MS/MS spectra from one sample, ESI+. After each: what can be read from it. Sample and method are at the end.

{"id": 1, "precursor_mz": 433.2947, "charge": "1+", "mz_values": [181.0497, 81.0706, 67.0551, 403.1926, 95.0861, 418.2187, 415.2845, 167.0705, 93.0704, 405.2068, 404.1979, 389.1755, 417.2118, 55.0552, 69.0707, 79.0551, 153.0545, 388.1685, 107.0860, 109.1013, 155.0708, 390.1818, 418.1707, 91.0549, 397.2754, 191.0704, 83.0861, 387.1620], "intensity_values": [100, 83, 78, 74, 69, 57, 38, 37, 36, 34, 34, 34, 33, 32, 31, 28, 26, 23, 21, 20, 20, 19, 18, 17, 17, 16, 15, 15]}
The ion is C26H41O5+. Estimated probability 0.96. Collision energy 27.5.
Fragment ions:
  415.2845 = C26H39O4+ (H2O lost)
  397.2754 = C26H37O3+ (2 H2O lost)
  191.0704 = C11H11O3+
  181.0497 = C9H9O4+
  167.0705 = C9H11O3+
  155.0708 = C8H11O3+
  153.0545 = C8H9O3+
  109.1013 = C8H13+
  107.0860 = C8H11+
  95.0861 = C7H11+
  93.0704 = C7H9+
  91.0549 = C7H7+
  83.0861 = C6H11+
  81.0706 = C6H9+
  79.0551 = C6H7+
  69.0707 = C5H9+
  67.0551 = C5H7+
  55.0552 = C4H7+

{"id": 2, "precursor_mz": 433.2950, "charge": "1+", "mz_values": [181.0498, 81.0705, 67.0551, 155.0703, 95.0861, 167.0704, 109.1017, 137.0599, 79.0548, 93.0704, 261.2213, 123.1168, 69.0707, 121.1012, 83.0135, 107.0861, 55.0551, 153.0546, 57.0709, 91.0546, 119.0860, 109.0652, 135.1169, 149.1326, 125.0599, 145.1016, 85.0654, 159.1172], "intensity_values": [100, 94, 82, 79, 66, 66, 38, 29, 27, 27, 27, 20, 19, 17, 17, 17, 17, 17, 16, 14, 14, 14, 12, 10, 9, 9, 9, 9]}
The ion is C26H41O5+. Estimated probability 0.99. Collision energy 27.5.
Fragment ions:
  261.2213 = C18H29O+
  181.0498 = C9H9O4+
  167.0704 = C9H11O3+
  159.1172 = C12H15+
  155.0703 = C8H11O3+
  153.0546 = C8H9O3+
  149.1326 = C11H17+
  145.1016 = C11H13+
  137.0599 = C8H9O2+
  135.1169 = C10H15+
  125.0599 = C7H9O2+
  123.1168 = C9H15+
  121.1012 = C9H13+
  119.0860 = C9H11+
  109.1017 = C8H13+
  109.0652 = C7H9O+
  107.0861 = C8H11+
  95.0861 = C7H11+
  93.0704 = C7H9+
  91.0546 = C7H7+
  85.0654 = C5H9O+
  83.0135 = C4H3O2+
  81.0705 = C6H9+
  79.0548 = C6H7+
  69.0707 = C5H9+
  67.0551 = C5H7+
  57.0709 = C4H9+
  55.0551 = C4H7+

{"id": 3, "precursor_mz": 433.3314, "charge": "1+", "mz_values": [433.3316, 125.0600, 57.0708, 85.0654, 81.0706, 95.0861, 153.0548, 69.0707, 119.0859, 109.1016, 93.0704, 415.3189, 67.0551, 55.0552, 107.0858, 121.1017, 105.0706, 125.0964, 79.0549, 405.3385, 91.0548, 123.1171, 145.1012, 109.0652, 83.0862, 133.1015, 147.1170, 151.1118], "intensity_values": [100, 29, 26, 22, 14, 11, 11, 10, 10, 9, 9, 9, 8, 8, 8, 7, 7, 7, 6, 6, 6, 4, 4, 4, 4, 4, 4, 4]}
The ion is C27H45O4+. Estimated probability 0.99. Collision energy 27.5.
Fragment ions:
  433.3316 = precursor
  153.0548 = C8H9O3+
  151.1118 = C10H15O+
  147.1170 = C11H15+
  145.1012 = C11H13+
  133.1015 = C10H13+
  125.0964 = C8H13O+
  125.0600 = C7H9O2+
  123.1171 = C9H15+
  121.1017 = C9H13+
  119.0859 = C9H11+
  109.1016 = C8H13+
  109.0652 = C7H9O+
  107.0858 = C8H11+
  105.0706 = C8H9+
  95.0861 = C7H11+
  93.0704 = C7H9+
  91.0548 = C7H7+
  85.0654 = C5H9O+
  83.0862 = C6H11+
  81.0706 = C6H9+
  79.0549 = C6H7+
  69.0707 = C5H9+
  67.0551 = C5H7+
  57.0708 = C4H9+
  55.0552 = C4H7+

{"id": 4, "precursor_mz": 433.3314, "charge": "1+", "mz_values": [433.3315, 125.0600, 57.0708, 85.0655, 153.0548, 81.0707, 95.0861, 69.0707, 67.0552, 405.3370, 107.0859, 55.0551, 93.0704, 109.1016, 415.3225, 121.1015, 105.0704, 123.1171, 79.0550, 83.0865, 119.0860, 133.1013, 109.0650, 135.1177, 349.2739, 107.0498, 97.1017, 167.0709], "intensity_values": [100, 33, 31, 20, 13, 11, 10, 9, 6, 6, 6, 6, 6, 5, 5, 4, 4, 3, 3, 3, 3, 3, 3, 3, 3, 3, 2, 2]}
The ion is C27H45O4+. Estimated probability 0.99. Collision energy 27.5.
Fragment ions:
  433.3315 = precursor
  415.3225 = C27H43O3+ (H2O lost)
  405.3370 = C26H45O3+ (CO lost)
  349.2739 = C22H37O3+ (C5H8O lost)
  167.0709 = C9H11O3+
  153.0548 = C8H9O3+
  135.1177 = C10H15+
  133.1013 = C10H13+
  125.0600 = C7H9O2+
  123.1171 = C9H15+
  121.1015 = C9H13+
  119.0860 = C9H11+
  109.1016 = C8H13+
  109.0650 = C7H9O+
  107.0859 = C8H11+
  107.0498 = C7H7O+
  105.0704 = C8H9+
  97.1017 = C7H13+
  95.0861 = C7H11+
  93.0704 = C7H9+
  85.0655 = C5H9O+
  83.0865 = C6H11+
  81.0707 = C6H9+
  79.0550 = C6H7+
  69.0707 = C5H9+
  67.0552 = C5H7+
  57.0708 = C4H9+
  55.0551 = C4H7+

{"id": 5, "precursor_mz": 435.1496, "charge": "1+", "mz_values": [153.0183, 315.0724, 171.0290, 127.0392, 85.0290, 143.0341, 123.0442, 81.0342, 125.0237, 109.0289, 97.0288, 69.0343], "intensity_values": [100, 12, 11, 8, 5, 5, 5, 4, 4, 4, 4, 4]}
C18H27O12+; most likely C18H26O12 as [M+H]+. No structure assigned. Estimated probability 0.99. Collision energy 27.5.
Fragment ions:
  315.0724 = C13H15O9+
  171.0290 = C7H7O5+
  153.0183 = C7H5O4+
  143.0341 = C6H7O4+
  127.0392 = C6H7O3+
  125.0237 = C6H5O3+
  123.0442 = C7H7O2+
  85.0290 = C4H5O2+
  81.0342 = C5H5O+

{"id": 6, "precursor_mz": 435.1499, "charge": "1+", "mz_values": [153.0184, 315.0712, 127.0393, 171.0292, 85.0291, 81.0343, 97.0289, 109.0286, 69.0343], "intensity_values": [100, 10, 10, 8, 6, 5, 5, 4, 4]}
C18H27O12+; most likely C18H26O12 as [M+H]+. No structure assigned. Estimated probability 0.99. Collision energy 27.5.
Fragment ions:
  315.0712 = C13H15O9+
  171.0292 = C7H7O5+
  153.0184 = C7H5O4+
  127.0393 = C6H7O3+
  109.0286 = C6H5O2+
  97.0289 = C5H5O2+
  85.0291 = C4H5O2+
  81.0343 = C5H5O+

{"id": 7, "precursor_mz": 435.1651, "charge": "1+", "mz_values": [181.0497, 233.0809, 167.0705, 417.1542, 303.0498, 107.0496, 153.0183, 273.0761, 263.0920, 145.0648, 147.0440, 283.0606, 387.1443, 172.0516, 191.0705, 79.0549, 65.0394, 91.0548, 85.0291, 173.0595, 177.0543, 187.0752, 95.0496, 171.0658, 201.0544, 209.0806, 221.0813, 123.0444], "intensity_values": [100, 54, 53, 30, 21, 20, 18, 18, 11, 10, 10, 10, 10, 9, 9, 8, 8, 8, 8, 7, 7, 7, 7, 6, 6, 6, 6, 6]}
C22H27O9+; most likely C22H26O9 as [M+H]+. No structure assigned. Estimated probability 0.96. Collision energy 27.5.
Fragment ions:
  417.1542 = C22H25O8+ (H2O lost)
  387.1443 = C21H23O7+ (CH4O2 lost)
  303.0498 = C15H11O7+
  273.0761 = C15H13O5+
  263.0920 = C14H15O5+
  233.0809 = C13H13O4+
  221.0813 = C12H13O4+
  209.0806 = C11H13O4+
  201.0544 = C12H9O3+
  191.0705 = C11H11O3+
  187.0752 = C12H11O2+
  181.0497 = C9H9O4+
  177.0543 = C10H9O3+
  173.0595 = C11H9O2+
  171.0658 = C8H11O4+
  167.0705 = C9H11O3+
  153.0183 = C7H5O4+
  147.0440 = C9H7O2+
  145.0648 = C10H9O+
  123.0444 = C7H7O2+
  107.0496 = C7H7O+
  95.0496 = C6H7O+
  91.0548 = C7H7+
  85.0291 = C4H5O2+
  79.0549 = C6H7+
  65.0394 = C5H5+
Possible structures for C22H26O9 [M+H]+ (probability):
  Ciwujiatone, COc1cc(C(=O)C2COC(c3cc(OC)c(O)c(OC)c3)C2CO)cc(OC)c1O (0.45)
  other (0.55)

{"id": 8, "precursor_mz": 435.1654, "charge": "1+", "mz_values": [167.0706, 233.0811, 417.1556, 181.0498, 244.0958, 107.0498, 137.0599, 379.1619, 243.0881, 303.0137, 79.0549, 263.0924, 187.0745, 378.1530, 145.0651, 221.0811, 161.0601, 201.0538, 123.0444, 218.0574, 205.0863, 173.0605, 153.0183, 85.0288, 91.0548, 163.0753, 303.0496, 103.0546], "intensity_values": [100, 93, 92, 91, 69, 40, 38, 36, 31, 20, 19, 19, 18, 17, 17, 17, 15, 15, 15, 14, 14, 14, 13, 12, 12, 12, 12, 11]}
C22H27O9+; most likely C22H26O9 as [M+H]+. No structure assigned. Estimated probability 0.93. Collision energy 27.5.
Fragment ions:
  417.1556 = C22H25O8+ (H2O lost)
  303.0496 = C15H11O7+
  263.0924 = C14H15O5+
  233.0811 = C13H13O4+
  221.0811 = C12H13O4+
  218.0574 = C12H10O4+•
  205.0863 = C12H13O3+
  181.0498 = C9H9O4+
  173.0605 = C11H9O2+
  167.0706 = C9H11O3+
  163.0753 = C10H11O2+
  161.0601 = C10H9O2+
  153.0183 = C7H5O4+
  145.0651 = C10H9O+
  137.0599 = C8H9O2+
  123.0444 = C7H7O2+
  107.0498 = C7H7O+
  103.0546 = C8H7+
  91.0548 = C7H7+
  85.0288 = C4H5O2+
  79.0549 = C6H7+
Possible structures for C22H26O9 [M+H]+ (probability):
  Ciwujiatone, COc1cc(C(=O)C2COC(c3cc(OC)c(O)c(OC)c3)C2CO)cc(OC)c1O (0.45)
  other (0.55)

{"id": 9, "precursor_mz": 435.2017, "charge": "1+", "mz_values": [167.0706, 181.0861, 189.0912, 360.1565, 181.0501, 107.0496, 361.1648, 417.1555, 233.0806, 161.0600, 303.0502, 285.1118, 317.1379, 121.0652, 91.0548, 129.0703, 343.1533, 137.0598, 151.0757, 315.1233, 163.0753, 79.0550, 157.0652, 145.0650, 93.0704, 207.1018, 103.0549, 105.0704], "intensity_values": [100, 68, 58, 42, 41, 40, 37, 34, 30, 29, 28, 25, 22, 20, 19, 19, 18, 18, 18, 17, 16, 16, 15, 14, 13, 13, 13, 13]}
The ion is C23H31O8+. Estimated probability 0.99. Collision energy 27.5.
Fragment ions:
  361.1648 = C20H25O6+ (C3H6O2 lost)
  360.1565 = C20H24O6+•
  315.1233 = C18H19O5+
  285.1118 = C17H17O4+
  233.0806 = C13H13O4+
  207.1018 = C12H15O3+
  189.0912 = C12H13O2+
  181.0861 = C10H13O3+
  181.0501 = C9H9O4+
  167.0706 = C9H11O3+
  163.0753 = C10H11O2+
  161.0600 = C10H9O2+
  157.0652 = C11H9O+
  151.0757 = C9H11O2+
  145.0650 = C10H9O+
  137.0598 = C8H9O2+
  129.0703 = C10H9+
  121.0652 = C8H9O+
  107.0496 = C7H7O+
  105.0704 = C8H9+
  103.0549 = C8H7+
  93.0704 = C7H9+
  91.0548 = C7H7+
  79.0550 = C6H7+

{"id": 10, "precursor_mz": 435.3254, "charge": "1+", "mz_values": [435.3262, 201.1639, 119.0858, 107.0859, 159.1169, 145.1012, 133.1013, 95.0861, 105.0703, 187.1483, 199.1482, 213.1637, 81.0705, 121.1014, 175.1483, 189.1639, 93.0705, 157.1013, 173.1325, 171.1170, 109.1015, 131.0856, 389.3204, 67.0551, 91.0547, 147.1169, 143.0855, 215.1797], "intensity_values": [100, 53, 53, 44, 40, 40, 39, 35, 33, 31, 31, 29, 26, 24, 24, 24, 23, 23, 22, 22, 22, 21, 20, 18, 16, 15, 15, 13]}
The ion is C30H43O2+. Estimated probability 1.00. Collision energy 27.5.
Fragment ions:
  435.3262 = precursor
  389.3204 = C29H41+ (CH2O2 lost)
  215.1797 = C16H23+
  213.1637 = C16H21+
  201.1639 = C15H21+
  199.1482 = C15H19+
  189.1639 = C14H21+
  187.1483 = C14H19+
  175.1483 = C13H19+
  173.1325 = C13H17+
  171.1170 = C13H15+
  159.1169 = C12H15+
  157.1013 = C12H13+
  147.1169 = C11H15+
  145.1012 = C11H13+
  143.0855 = C11H11+
  133.1013 = C10H13+
  131.0856 = C10H11+
  121.1014 = C9H13+
  119.0858 = C9H11+
  109.1015 = C8H13+
  107.0859 = C8H11+
  105.0703 = C8H9+
  95.0861 = C7H11+
  93.0705 = C7H9+
  91.0547 = C7H7+
  81.0705 = C6H9+
  67.0551 = C5H7+

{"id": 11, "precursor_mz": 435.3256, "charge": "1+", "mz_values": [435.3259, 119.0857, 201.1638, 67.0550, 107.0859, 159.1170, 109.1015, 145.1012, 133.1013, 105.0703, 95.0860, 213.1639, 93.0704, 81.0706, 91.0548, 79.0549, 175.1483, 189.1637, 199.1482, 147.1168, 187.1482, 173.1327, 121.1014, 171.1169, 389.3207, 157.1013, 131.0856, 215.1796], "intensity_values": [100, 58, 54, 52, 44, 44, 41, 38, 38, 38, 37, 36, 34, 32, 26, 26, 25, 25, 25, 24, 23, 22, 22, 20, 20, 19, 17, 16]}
The ion is C30H43O2+. Class: Prenol lipids. Estimated probability 1.00. Collision energy 27.5.
Fragment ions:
  435.3259 = precursor
  389.3207 = C29H41+ (CH2O2 lost)
  215.1796 = C16H23+
  213.1639 = C16H21+
  201.1638 = C15H21+
  199.1482 = C15H19+
  189.1637 = C14H21+
  187.1482 = C14H19+
  175.1483 = C13H19+
  173.1327 = C13H17+
  171.1169 = C13H15+
  159.1170 = C12H15+
  157.1013 = C12H13+
  147.1168 = C11H15+
  145.1012 = C11H13+
  133.1013 = C10H13+
  131.0856 = C10H11+
  121.1014 = C9H13+
  119.0857 = C9H11+
  109.1015 = C8H13+
  107.0859 = C8H11+
  105.0703 = C8H9+
  95.0860 = C7H11+
  93.0704 = C7H9+
  91.0548 = C7H7+
  81.0706 = C6H9+
  79.0549 = C6H7+
  67.0550 = C5H7+

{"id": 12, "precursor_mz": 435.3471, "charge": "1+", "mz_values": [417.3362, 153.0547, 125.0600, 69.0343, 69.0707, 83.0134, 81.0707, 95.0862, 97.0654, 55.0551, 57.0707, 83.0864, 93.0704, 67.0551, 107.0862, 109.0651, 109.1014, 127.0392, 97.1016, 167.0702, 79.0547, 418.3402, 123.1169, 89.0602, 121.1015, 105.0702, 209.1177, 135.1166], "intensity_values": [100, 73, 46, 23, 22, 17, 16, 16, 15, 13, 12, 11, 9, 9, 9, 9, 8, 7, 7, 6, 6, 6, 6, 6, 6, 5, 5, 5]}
The ion is C27H47O4+. Estimated probability 1.00. Collision energy 27.5.
Fragment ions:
  417.3362 = C27H45O3+ (H2O lost)
  209.1177 = C12H17O3+
  167.0702 = C9H11O3+
  153.0547 = C8H9O3+
  135.1166 = C10H15+
  127.0392 = C6H7O3+
  125.0600 = C7H9O2+
  123.1169 = C9H15+
  121.1015 = C9H13+
  109.1014 = C8H13+
  109.0651 = C7H9O+
  107.0862 = C8H11+
  105.0702 = C8H9+
  97.1016 = C7H13+
  97.0654 = C6H9O+
  95.0862 = C7H11+
  93.0704 = C7H9+
  83.0864 = C6H11+
  83.0134 = C4H3O2+
  81.0707 = C6H9+
  79.0547 = C6H7+
  69.0707 = C5H9+
  69.0343 = C4H5O+
  67.0551 = C5H7+
  57.0707 = C4H9+
  55.0551 = C4H7+

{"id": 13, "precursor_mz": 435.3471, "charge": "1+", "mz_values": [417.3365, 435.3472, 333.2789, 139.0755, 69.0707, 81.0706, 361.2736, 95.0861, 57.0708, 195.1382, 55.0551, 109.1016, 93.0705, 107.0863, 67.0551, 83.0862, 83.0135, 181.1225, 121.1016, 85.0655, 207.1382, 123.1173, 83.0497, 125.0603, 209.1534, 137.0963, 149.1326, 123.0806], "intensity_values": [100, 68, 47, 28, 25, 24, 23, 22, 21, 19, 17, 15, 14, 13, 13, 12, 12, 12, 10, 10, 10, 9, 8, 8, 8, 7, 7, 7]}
The ion is C27H47O4+. Estimated probability 0.96. Collision energy 27.5.
Fragment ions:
  435.3472 = precursor
  417.3365 = C27H45O3+ (H2O lost)
  361.2736 = C23H37O3+ (C4H10O lost)
  333.2789 = C22H37O2+
  209.1534 = C13H21O2+
  207.1382 = C13H19O2+
  195.1382 = C12H19O2+
  181.1225 = C11H17O2+
  149.1326 = C11H17+
  139.0755 = C8H11O2+
  137.0963 = C9H13O+
  125.0603 = C7H9O2+
  123.1173 = C9H15+
  123.0806 = C8H11O+
  121.1016 = C9H13+
  109.1016 = C8H13+
  107.0863 = C8H11+
  95.0861 = C7H11+
  93.0705 = C7H9+
  85.0655 = C5H9O+
  83.0862 = C6H11+
  83.0497 = C5H7O+
  83.0135 = C4H3O2+
  81.0706 = C6H9+
  69.0707 = C5H9+
  67.0551 = C5H7+
  57.0708 = C4H9+
  55.0551 = C4H7+

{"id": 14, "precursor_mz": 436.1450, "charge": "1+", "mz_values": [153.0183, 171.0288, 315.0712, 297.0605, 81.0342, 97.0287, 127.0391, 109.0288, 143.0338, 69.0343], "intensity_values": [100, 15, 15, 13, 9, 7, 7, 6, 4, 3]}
Level 3: related to the [M+NH4]+ ion of a known compound, COc1cc(C(=O)OCC2OC(OC(C)(C)C(=O)O)C(O)C(O)C2O)cc(OC)c1O, with -C2H4 (-28.0313 Da). Formula C17H22O12, [M+NH4]+. The formula is firmer than the structure. Collision energy 27.5.
Fragment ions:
  315.0712 = C13H15O9+
  171.0288 = C7H7O5+
  153.0183 = C7H5O4+
  143.0338 = C6H7O4+
  127.0391 = C6H7O3+
  109.0288 = C6H5O2+
  97.0287 = C5H5O2+
  81.0342 = C5H5O+
  69.0343 = C4H5O+

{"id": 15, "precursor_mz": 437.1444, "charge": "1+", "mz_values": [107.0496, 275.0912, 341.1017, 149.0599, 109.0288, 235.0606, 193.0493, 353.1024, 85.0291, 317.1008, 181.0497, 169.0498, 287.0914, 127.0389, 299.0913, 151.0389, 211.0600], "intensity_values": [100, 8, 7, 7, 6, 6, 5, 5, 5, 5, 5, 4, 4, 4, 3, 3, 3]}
Neutral formula C21H24O10 ([M+H]+); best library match Phloridzin, SMILES O=C(CCc1ccc(O)cc1)c1c(O)cc(O)cc1OC1OC(CO)C(O)C(O)C1O. Stereochemistry is not determined. Collision energy 27.5.
Fragment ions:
  353.1024 = C20H17O6+ (CH8O4 lost)
  341.1017 = C19H17O6+ (C2H8O4 lost)
  299.0913 = C17H15O5+
  287.0914 = C16H15O5+
  275.0912 = C15H15O5+
  235.0606 = C12H11O5+
  211.0600 = C10H11O5+
  193.0493 = C10H9O4+
  181.0497 = C9H9O4+
  169.0498 = C8H9O4+
  151.0389 = C8H7O3+
  149.0599 = C9H9O2+
  127.0389 = C6H7O3+
  107.0496 = C7H7O+
  85.0291 = C4H5O2+

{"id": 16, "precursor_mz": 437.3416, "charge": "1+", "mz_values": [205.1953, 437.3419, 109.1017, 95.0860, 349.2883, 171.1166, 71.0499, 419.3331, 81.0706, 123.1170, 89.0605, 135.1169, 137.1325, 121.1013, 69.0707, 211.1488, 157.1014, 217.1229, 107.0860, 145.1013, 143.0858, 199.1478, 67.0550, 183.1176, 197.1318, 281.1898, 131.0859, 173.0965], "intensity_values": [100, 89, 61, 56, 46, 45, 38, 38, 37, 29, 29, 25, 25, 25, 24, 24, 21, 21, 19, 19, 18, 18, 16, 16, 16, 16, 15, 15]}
The ion is C30H45O2+. Estimated probability 0.99. Collision energy 27.5.
Fragment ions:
  437.3419 = precursor
  281.1898 = C20H25O+
  217.1229 = C14H17O2+
  211.1488 = C16H19+
  205.1953 = C15H25+
  199.1478 = C15H19+
  183.1176 = C14H15+
  173.0965 = C12H13O+
  171.1166 = C13H15+
  157.1014 = C12H13+
  145.1013 = C11H13+
  143.0858 = C11H11+
  137.1325 = C10H17+
  135.1169 = C10H15+
  131.0859 = C10H11+
  123.1170 = C9H15+
  121.1013 = C9H13+
  109.1017 = C8H13+
  107.0860 = C8H11+
  95.0860 = C7H11+
  81.0706 = C6H9+
  71.0499 = C4H7O+
  69.0707 = C5H9+
  67.0550 = C5H7+

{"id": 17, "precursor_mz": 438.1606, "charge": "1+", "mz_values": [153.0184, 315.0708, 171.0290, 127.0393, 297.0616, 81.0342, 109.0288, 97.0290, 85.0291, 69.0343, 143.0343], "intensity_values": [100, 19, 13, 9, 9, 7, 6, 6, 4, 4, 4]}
C17H28NO12+; most likely C17H24O12 as [M+NH4]+. No structure assigned. Estimated probability 1.00. Collision energy 27.5.
Fragment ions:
  171.0290 = C7H7O5+
  153.0184 = C7H5O4+
  143.0343 = C6H7O4+
  127.0393 = C6H7O3+
  109.0288 = C6H5O2+
  97.0290 = C5H5O2+
  85.0291 = C4H5O2+
  81.0342 = C5H5O+
  69.0343 = C4H5O+

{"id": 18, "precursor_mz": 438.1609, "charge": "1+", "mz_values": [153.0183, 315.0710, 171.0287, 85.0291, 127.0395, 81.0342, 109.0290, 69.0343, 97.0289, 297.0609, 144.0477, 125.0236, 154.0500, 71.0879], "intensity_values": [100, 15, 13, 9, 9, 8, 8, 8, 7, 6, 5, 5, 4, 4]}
C17H28NO12+; most likely C17H24O12 as [M+NH4]+. No structure assigned. Estimated probability 0.99. Collision energy 27.5.
Fragment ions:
  171.0287 = C7H7O5+
  154.0500 = C7H8NO3+
  153.0183 = C7H5O4+
  127.0395 = C6H7O3+
  125.0236 = C6H5O3+
  109.0290 = C6H5O2+
  97.0289 = C5H5O2+
  85.0291 = C4H5O2+
  81.0342 = C5H5O+
  69.0343 = C4H5O+

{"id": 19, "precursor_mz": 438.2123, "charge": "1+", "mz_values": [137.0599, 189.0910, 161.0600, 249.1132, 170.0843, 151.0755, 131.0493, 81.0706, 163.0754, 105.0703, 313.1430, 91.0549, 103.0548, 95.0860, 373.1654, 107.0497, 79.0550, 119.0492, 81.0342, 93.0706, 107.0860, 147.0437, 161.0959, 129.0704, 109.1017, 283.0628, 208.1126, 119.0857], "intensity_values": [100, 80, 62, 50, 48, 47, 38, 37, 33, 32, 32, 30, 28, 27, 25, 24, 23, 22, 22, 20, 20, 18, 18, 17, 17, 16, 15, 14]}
C22H32NO8+; most likely C22H28O8 as [M+NH4]+. No structure assigned. Estimated probability 0.97. Collision energy 27.5.
Fragment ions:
  373.1654 = C21H25O6+ (CH7NO2 lost)
  249.1132 = C14H17O4+
  208.1126 = C15H14N+
  189.0910 = C12H13O2+
  163.0754 = C10H11O2+
  161.0959 = C11H13O+
  161.0600 = C10H9O2+
  151.0755 = C9H11O2+
  147.0437 = C9H7O2+
  137.0599 = C8H9O2+
  131.0493 = C9H7O+
  129.0704 = C10H9+
  119.0857 = C9H11+
  119.0492 = C8H7O+
  109.1017 = C8H13+
  107.0860 = C8H11+
  107.0497 = C7H7O+
  105.0703 = C8H9+
  103.0548 = C8H7+
  95.0860 = C7H11+
  93.0706 = C7H9+
  91.0549 = C7H7+
  81.0706 = C6H9+
  81.0342 = C5H5O+
  79.0550 = C6H7+

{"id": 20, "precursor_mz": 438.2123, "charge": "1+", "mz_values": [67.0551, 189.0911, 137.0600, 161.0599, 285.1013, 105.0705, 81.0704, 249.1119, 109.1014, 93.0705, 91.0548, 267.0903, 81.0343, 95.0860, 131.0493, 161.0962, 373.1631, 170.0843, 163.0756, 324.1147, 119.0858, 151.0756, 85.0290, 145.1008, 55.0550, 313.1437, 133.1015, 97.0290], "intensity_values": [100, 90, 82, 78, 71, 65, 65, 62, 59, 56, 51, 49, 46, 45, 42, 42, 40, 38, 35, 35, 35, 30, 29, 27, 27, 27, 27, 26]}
C22H32NO8+; most likely C22H28O8 as [M+NH4]+. No structure assigned. Estimated probability 0.96. Collision energy 27.5.
Fragment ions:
  313.1437 = C19H21O4+
  249.1119 = C14H17O4+
  189.0911 = C12H13O2+
  163.0756 = C10H11O2+
  161.0962 = C11H13O+
  161.0599 = C10H9O2+
  151.0756 = C9H11O2+
  145.1008 = C11H13+
  137.0600 = C8H9O2+
  133.1015 = C10H13+
  131.0493 = C9H7O+
  119.0858 = C9H11+
  109.1014 = C8H13+
  105.0705 = C8H9+
  97.0290 = C5H5O2+
  95.0860 = C7H11+
  93.0705 = C7H9+
  91.0548 = C7H7+
  85.0290 = C4H5O2+
  81.0704 = C6H9+
  81.0343 = C5H5O+
  67.0551 = C5H7+
  55.0550 = C4H7+

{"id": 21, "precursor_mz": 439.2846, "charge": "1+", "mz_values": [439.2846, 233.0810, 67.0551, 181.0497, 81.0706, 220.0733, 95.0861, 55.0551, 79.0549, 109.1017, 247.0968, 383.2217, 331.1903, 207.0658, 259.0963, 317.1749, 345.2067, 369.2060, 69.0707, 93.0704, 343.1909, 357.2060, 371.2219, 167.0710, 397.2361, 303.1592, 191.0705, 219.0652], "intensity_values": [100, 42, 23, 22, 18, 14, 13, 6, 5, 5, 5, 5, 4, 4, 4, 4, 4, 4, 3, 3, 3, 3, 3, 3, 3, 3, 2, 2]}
The ion is C28H39O4+. Estimated probability 0.90. Collision energy 27.5.
Fragment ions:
  439.2846 = precursor
  383.2217 = C24H31O4+ (C4H8 lost)
  371.2219 = C23H31O4+ (C5H8 lost)
  369.2060 = C23H29O4+ (C5H10 lost)
  357.2060 = C22H29O4+ (C6H10 lost)
  345.2067 = C21H29O4+ (C7H10 lost)
  343.1909 = C21H27O4+ (C7H12 lost)
  331.1903 = C20H27O4+
  317.1749 = C19H25O4+
  303.1592 = C18H23O4+
  259.0963 = C15H15O4+
  247.0968 = C14H15O4+
  233.0810 = C13H13O4+
  220.0733 = C12H12O4+•
  219.0652 = C12H11O4+
  207.0658 = C11H11O4+
  191.0705 = C11H11O3+
  181.0497 = C9H9O4+
  167.0710 = C9H11O3+
  109.1017 = C8H13+
  95.0861 = C7H11+
  93.0704 = C7H9+
  81.0706 = C6H9+
  79.0549 = C6H7+
  69.0707 = C5H9+
  67.0551 = C5H7+
  55.0551 = C4H7+
Possible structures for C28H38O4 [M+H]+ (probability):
  CCC=CCC=CCC=CCCCCCCCc1cc(=O)c2c(O)c(C)c(O)c(C)c2o1 (0.29)
  other (0.71)

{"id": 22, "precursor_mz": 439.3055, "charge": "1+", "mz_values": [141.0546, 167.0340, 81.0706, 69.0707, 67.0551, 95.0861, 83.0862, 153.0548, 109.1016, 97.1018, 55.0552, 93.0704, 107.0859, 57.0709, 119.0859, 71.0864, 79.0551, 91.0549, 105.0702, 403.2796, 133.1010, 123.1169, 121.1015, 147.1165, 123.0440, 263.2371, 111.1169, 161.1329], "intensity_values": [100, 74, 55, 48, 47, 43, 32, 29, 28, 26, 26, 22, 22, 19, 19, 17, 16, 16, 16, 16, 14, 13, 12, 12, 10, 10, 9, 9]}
C25H43O6+; most likely C25H42O6 as [M+H]+. No structure assigned. Estimated probability 1.00. Collision energy 27.5.
Fragment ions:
  263.2371 = C18H31O+
  167.0340 = C8H7O4+
  161.1329 = C12H17+
  153.0548 = C8H9O3+
  147.1165 = C11H15+
  141.0546 = C7H9O3+
  133.1010 = C10H13+
  123.1169 = C9H15+
  123.0440 = C7H7O2+
  121.1015 = C9H13+
  119.0859 = C9H11+
  111.1169 = C8H15+
  109.1016 = C8H13+
  107.0859 = C8H11+
  105.0702 = C8H9+
  97.1018 = C7H13+
  95.0861 = C7H11+
  93.0704 = C7H9+
  91.0549 = C7H7+
  83.0862 = C6H11+
  81.0706 = C6H9+
  79.0551 = C6H7+
  71.0864 = C5H11+
  69.0707 = C5H9+
  67.0551 = C5H7+
  57.0709 = C4H9+
  55.0552 = C4H7+

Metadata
Study organism: Syzygium hancei
Mass spectrometer: Q Exactive
Title: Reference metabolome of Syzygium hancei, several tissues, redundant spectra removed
